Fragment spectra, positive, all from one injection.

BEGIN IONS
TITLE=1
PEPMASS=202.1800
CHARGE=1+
202.1801 100 precursor
102.0917 39 C5H12NO+
85.0290 27 C4H5O2+
185.0708 7
145.0496 6
161.0024 3
146.9613 3
128.9525 3
148.9772 3
179.9932 3
86.0970 3 C5H12N+
85.0662 2 C5H9O+
125.9628 2
103.0962 2
120.1035 2 C5H14NO2+ loss of C6H10
90.9492 2
123.1188 2
156.9999 2
171.0653 2
151.9787 2
148.0202 2
198.0042 2
130.9681 2
146.1193 2
178.9715 1
179.0150 1
130.9832 1
186.0763 1
84.9607 1
152.0582 1
84.0819 1
107.9517 1
131.9757 1
END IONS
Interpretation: Ion formula C11H24NO2+; adduct and structure open. Confidence 1.00. It comes off at 0.4 min.
Possible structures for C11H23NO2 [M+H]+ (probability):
  4-Hydroxy-1-(2-hydroxyethyl)-2,2,6,6-tetramethylpiperidine, CC1(C)CC(O)CC(C)(C)N1CCO: 11%
  something else: 89%

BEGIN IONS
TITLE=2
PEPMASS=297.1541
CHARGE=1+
89.0602 100 C4H9O2+
103.0394 95 C4H7O3+
149.0730 55
193.0973 53
133.0859 39
87.0445 36 C4H7O2+
192.0798 33
107.0705 29 C4H11O3+
103.0758 28 C5H11O2+
100.0771 25
236.1066 21
263.1169 18
255.1384 18
219.0796 17
84.9610 8
191.0942 7
163.0983 6
151.0979 6 C6H15O4+
131.0714 6 C6H11O3+
99.0453 5 C5H7O2+
175.0871 5
237.1253 5
256.9097 5
177.1137 4 C8H17O4+
161.9402 4
END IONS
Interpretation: Likely formula C12H24O8 ([M+H]+, ion C12H25O8+). Confidence 0.91. It comes off at 1.5 min.

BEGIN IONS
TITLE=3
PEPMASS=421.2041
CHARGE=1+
421.2041 100 precursor
363.2041 1 C17H31O8+ loss of H3NaO2
275.1142 1
319.1422 1 C14H23O8+
231.0876 1 C10H15O6+
245.1034 1
375.2064 1
END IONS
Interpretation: Likely formula C17H34O10 ([M+Na]+, ion C17H34NaO10+). This ion alone may not settle the call. Confidence 0.91. It comes off at 2.5 min.

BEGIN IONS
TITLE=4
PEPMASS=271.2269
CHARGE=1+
95.0869 100 C7H11+
81.0704 85 C6H9+
109.1013 81 C8H13+
127.1117 76 C8H15O+
97.1016 68 C7H13+
217.1983 64
83.0860 64 C6H11+
271.2275 59 precursor
123.1184 43 C9H15+
235.2055 42 C16H27O+ loss of 2 H2O
85.1026 42 C6H13+
113.0976 41 C7H13O+
111.1172 39 C8H15+
133.1028 38
147.1168 35 C11H15+
135.1169 28 C10H15+
107.0857 26 C8H11+
151.1482 25 C11H19+
121.1027 22 C9H13+
161.1346 21
119.0872 21
137.1342 21
123.0821 20 C8H11O+
111.0820 20 C7H11O+
253.2207 20
93.0711 17 C7H9+
99.0819 17 C6H11O+
151.1140 17
225.2246 16
137.0978 16 C9H13O+
91.0555 15 C7H7+
207.2136 15
165.1290 13
90.0562 13
125.1340 13 C9H17+
105.0712 13 C8H9+
END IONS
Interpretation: Likely formula C16H30O3 ([M+H]+, ion C16H31O3+). Confidence 0.91. It comes off at 6.4 min.

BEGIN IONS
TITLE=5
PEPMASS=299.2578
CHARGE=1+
81.0704 100 C6H9+
97.1016 96 C7H13+
83.0860 88 C6H11+
95.0859 79 C7H11+
109.1014 71 C8H13+
141.1273 66 C9H17O+
299.2576 58 precursor
111.1171 55 C8H15+
123.1170 51 C9H15+
245.2260 41 C18H29+ loss of 3 H2O
263.2369 39 C18H31O+ loss of 2 H2O
133.1030 38
121.1013 34 C9H13+
107.0858 33 C8H11+
147.1168 28 C11H15+
127.1118 28 C8H15O+
253.2522 28
161.1324 28 C12H17+
149.1344 21
135.1186 19
119.0856 19 C9H11+
281.2469 19 C18H33O2+ loss of H2O
175.1506 18
105.0702 18 C8H9+
163.1481 18 C12H19+
93.0704 17 C7H9+
85.1026 16 C6H13+
99.0809 16 C6H11O+
165.1275 15
125.1341 15 C9H17+
79.0556 14
137.1344 14
173.1347 14
189.1668 14
246.2300 12
151.1118 12 C10H15O+
END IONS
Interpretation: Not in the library, but it fragments like FA 18:2 offset by +18.0106 = +H2O. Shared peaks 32, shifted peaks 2. Ion formula C18H35O3+. Likely change: water added: a hydrated form, or a less dehydrated ion of the same compound. The scaffold is a hypothesis. It comes off at 7.1 min.

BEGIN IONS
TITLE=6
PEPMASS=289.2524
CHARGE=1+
289.2521 100 precursor
271.2416 82 C20H31+ loss of H2O
119.0857 32 C9H11+
109.1014 25 C8H13+
272.2451 24
81.0704 22 C6H9+
95.0859 20 C7H11+
215.1791 19 C16H23+ loss of C4H10O
139.1117 18 C9H15O+
163.1479 15 C12H19+
123.1169 15 C9H15+
187.1480 15 C14H19+
121.1013 13 C9H13+
107.0858 12 C8H11+
147.1168 12 C11H15+
149.1324 12 C11H17+
137.1324 11 C10H17+
135.1168 11 C10H15+
133.1011 11
173.1349 10
201.1665 10
161.1323 10 C12H17+
175.1483 9 C13H19+
105.0702 9 C8H9+
189.1635 9 C14H21+
159.1168 8 C12H15+
217.1948 7 C16H25+ loss of C4H8O
177.1638 7 C13H21+
145.1011 7 C11H13+
93.0704 7 C7H9+
83.0861 6 C6H11+
165.1274 6 C11H17O+
229.1983 6
97.1026 5 C7H13+
245.2260 5 C18H29+ loss of C2H4O
271.2139 5
END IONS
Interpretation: Ion formula C20H33O+; adduct and structure open. Confidence 1.00. It comes off at 8.5 min.

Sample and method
Source: Homo sapiens
MS platform: Q Exactive
Study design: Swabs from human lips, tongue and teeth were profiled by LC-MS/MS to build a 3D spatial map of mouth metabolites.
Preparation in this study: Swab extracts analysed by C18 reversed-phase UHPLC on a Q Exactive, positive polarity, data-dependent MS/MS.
Method: C18 RP-UHPLC, Q Exactive, positive mode
Material: mouth swab
Title: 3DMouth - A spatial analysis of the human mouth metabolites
